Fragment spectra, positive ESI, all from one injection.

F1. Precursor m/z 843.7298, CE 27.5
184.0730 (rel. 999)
The ion is C49H100N2O6P+. RT 22.5 min.

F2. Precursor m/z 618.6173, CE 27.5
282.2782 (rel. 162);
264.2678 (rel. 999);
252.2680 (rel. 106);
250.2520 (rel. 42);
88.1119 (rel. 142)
Level 3: Cer 18:1;O2/23:0 | C41H81NO3 | [M+H-H2O]+. Double-bond positions are not determined. RT 22.4 min.
Annotated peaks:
- m/z 88.1119 C5H14N+
- m/z 250.2520 C17H32N+
- m/z 252.2680 C17H34N+
- m/z 264.2678 C18H34N+
- m/z 282.2782 C18H36NO+

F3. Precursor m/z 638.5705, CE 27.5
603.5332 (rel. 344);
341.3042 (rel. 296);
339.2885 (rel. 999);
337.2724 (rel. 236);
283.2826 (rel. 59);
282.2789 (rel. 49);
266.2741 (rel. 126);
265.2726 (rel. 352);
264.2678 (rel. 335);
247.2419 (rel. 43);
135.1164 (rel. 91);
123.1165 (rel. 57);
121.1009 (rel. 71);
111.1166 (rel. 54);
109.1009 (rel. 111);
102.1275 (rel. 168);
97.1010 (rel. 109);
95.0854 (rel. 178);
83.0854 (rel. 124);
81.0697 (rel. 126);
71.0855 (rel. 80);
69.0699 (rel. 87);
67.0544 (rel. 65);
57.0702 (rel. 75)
The ion is C39H76NO5+. Class: Glycerolipids. RT 22.4 min.
Annotated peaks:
- m/z 57.0702 C4H9+
- m/z 67.0544 C5H7+
- m/z 69.0699 C5H9+
- m/z 71.0855 C5H11+
- m/z 81.0697 C6H9+
- m/z 83.0854 C6H11+
- m/z 95.0854 C7H11+
- m/z 97.1010 C7H13+
- m/z 109.1009 C8H13+
- m/z 111.1166 C8H15+
- m/z 121.1009 C9H13+
- m/z 123.1165 C9H15+
- m/z 135.1164 C10H15+
- m/z 247.2419 C18H31+
- m/z 264.2678 C18H34N+
- m/z 282.2789 C18H36NO+
- m/z 337.2724 C21H37O3+
- m/z 339.2885 C21H39O3+
- m/z 341.3042 C21H41O3+
- m/z 603.5332 C39H71O4+ (H2O + NH3 lost)

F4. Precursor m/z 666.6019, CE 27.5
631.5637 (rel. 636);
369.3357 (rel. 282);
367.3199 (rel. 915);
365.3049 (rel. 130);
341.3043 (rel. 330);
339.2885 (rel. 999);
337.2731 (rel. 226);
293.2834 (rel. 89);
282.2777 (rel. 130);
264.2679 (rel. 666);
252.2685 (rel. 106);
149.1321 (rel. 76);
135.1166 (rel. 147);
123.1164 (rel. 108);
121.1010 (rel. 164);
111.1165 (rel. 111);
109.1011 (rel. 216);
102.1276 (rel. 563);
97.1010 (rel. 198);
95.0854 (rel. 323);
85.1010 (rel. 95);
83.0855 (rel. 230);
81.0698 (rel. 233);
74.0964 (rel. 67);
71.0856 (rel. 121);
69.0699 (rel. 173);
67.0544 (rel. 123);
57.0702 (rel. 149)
The ion is C41H80NO5+. Class: Glycerolipids. RT 22.5 min.
Annotated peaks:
- m/z 57.0702 C4H9+
- m/z 67.0544 C5H7+
- m/z 69.0699 C5H9+
- m/z 71.0856 C5H11+
- m/z 81.0698 C6H9+
- m/z 83.0855 C6H11+
- m/z 85.1010 C6H13+
- m/z 95.0854 C7H11+
- m/z 97.1010 C7H13+
- m/z 109.1011 C8H13+
- m/z 111.1165 C8H15+
- m/z 121.1010 C9H13+
- m/z 123.1164 C9H15+
- m/z 135.1166 C10H15+
- m/z 149.1321 C11H17+
- m/z 252.2685 C17H34N+
- m/z 264.2679 C18H34N+
- m/z 282.2777 C18H36NO+
- m/z 293.2834 C20H37O+
- m/z 337.2731 C21H37O3+
- m/z 339.2885 C21H39O3+
- m/z 341.3043 C21H41O3+
- m/z 365.3049 C23H41O3+
- m/z 367.3199 C23H43O3+
- m/z 369.3357 C23H45O3+
- m/z 631.5637 C41H75O4+ (H2O + NH3 lost)

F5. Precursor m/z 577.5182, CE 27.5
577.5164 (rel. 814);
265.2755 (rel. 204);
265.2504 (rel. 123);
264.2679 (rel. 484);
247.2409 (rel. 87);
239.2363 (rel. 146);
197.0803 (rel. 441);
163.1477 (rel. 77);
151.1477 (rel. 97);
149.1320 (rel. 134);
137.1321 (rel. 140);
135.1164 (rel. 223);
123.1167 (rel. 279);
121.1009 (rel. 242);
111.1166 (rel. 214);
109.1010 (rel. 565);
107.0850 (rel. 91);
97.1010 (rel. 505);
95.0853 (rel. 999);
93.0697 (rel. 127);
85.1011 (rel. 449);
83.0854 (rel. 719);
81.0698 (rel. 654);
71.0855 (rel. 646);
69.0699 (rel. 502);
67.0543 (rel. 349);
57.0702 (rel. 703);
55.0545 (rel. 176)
The ion is C37H69O4+. Class: Glycerolipids. RT 22.5 min.
Annotated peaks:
- m/z 55.0545 C4H7+
- m/z 57.0702 C4H9+
- m/z 67.0543 C5H7+
- m/z 69.0699 C5H9+
- m/z 71.0855 C5H11+
- m/z 81.0698 C6H9+
- m/z 83.0854 C6H11+
- m/z 85.1011 C6H13+
- m/z 93.0697 C7H9+
- m/z 95.0853 C7H11+
- m/z 97.1010 C7H13+
- m/z 107.0850 C8H11+
- m/z 109.1010 C8H13+
- m/z 111.1166 C8H15+
- m/z 121.1009 C9H13+
- m/z 123.1167 C9H15+
- m/z 135.1164 C10H15+
- m/z 137.1321 C10H17+
- m/z 149.1320 C11H17+
- m/z 151.1477 C11H19+
- m/z 163.1477 C12H19+
- m/z 197.0803 C10H13O4+
- m/z 239.2363 C16H31O+
- m/z 247.2409 C18H31+
- m/z 577.5164 C37H69O4+ (precursor)

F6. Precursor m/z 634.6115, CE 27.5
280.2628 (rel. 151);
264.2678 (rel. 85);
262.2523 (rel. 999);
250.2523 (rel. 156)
Ion C41H80NO3+, likely [M+H]+ of C41H79NO3; structure open. Class: Fatty Acyls. RT 22.4 min.
Annotated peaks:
- m/z 250.2523 C17H32N+
- m/z 262.2523 C18H32N+
- m/z 264.2678 C18H34N+
- m/z 280.2628 C18H34NO+

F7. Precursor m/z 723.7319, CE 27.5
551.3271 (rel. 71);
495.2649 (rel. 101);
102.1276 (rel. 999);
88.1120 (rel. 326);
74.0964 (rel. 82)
Ion C46H95N2O3+; neutral C46H94N2O3, RDBE 1; structure open. RT 22.5 min.
Annotated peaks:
- m/z 74.0964 C4H12N+
- m/z 88.1120 C5H14N+
- m/z 102.1276 C6H16N+

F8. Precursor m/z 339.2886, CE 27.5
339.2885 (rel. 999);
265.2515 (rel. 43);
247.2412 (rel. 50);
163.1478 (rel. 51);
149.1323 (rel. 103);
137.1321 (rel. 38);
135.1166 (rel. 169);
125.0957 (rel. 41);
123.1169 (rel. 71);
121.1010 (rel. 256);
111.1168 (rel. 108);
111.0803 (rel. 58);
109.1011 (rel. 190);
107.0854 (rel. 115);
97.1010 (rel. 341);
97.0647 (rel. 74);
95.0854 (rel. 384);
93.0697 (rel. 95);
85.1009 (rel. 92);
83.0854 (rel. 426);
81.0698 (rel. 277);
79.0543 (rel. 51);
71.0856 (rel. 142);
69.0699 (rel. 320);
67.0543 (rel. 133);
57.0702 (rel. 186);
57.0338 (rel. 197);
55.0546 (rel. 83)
The ion is C21H39O3+. Class: Glycerolipids. Possibly formed in the source. RT 22.5 min.
Annotated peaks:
- m/z 55.0546 C4H7+
- m/z 57.0338 C3H5O+
- m/z 57.0702 C4H9+
- m/z 67.0543 C5H7+
- m/z 69.0699 C5H9+
- m/z 71.0856 C5H11+
- m/z 79.0543 C6H7+
- m/z 81.0698 C6H9+
- m/z 83.0854 C6H11+
- m/z 85.1009 C6H13+
- m/z 93.0697 C7H9+
- m/z 95.0854 C7H11+
- m/z 97.0647 C6H9O+
- m/z 97.1010 C7H13+
- m/z 107.0854 C8H11+
- m/z 109.1011 C8H13+
- m/z 111.0803 C7H11O+
- m/z 111.1168 C8H15+
- m/z 121.1010 C9H13+
- m/z 123.1169 C9H15+
- m/z 125.0957 C8H13O+
- m/z 135.1166 C10H15+
- m/z 137.1321 C10H17+
- m/z 149.1323 C11H17+
- m/z 163.1478 C12H19+
- m/z 247.2412 C18H31+ (C3H8O3 lost)
- m/z 265.2515 C18H33O+ (C3H6O2 lost)
- m/z 339.2885 C21H39O3+ (precursor)

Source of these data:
Acquired on: Thermo Q Exactive Orbitrap
Method: positive mode
Run type: pooled QC
This injection: sample source: Heart; genotype: CHCHD10 S55L Het; material: Heart
Study: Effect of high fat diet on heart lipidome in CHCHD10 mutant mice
